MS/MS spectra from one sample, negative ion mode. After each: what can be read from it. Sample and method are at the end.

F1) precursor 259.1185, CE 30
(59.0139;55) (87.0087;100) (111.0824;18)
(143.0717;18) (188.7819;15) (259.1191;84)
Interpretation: Composition C12H19O6-; not identified further. RT = 2.9 min.
Possible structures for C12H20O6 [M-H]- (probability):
8-[(2S,4S)-2,4-dihydroxy-3-oxooxolan-2-yl]octanoic acid, O=C(O)CCCCCCCC1(O)OCC(O)C1=O, p=0.17
other, p=0.83
Peaks:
59.0139 = C2H3O2-
87.0087 = C3H3O3-
111.0824 = C7H11O-
143.0717 = C7H11O3-
259.1191 = precursor

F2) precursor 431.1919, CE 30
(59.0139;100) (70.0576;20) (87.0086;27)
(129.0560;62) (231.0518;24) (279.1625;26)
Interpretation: Composition C20H31O10-; not identified further. RT = 2.8 min.
Peaks:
59.0139 = C2H3O2-
87.0086 = C3H3O3-
129.0560 = C6H9O3-
231.0518 = C9H11O7-

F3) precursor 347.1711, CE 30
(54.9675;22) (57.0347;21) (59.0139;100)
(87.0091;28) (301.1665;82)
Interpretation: Composition C16H27O8-; not identified further. RT = 2.9 min.
Peaks:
57.0347 = C3H5O-
59.0139 = C2H3O2-
87.0091 = C3H3O3-
301.1665 = C15H25O6- (loss of CH2O2)

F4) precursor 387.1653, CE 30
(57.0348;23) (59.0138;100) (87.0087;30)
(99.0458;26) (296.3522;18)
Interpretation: Composition C18H27O9-; not identified further. RT = 2.9 min.
Peaks:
57.0348 = C3H5O-
59.0138 = C2H3O2-
87.0087 = C3H3O3-
99.0458 = C5H7O2-

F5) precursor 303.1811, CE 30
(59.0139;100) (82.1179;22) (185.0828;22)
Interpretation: Composition C15H27O6-; not identified further. RT = 2.7 min.
Peaks:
59.0139 = C2H3O2-
185.0828 = C9H13O4-

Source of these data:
Acquired on: Thermo Orbitrap ID-X Tribrid
Study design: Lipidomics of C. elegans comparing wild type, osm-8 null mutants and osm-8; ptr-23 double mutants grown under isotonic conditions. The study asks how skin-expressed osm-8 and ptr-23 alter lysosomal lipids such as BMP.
Run type: pooled QC
Method: negative mode lipidomics, C18
This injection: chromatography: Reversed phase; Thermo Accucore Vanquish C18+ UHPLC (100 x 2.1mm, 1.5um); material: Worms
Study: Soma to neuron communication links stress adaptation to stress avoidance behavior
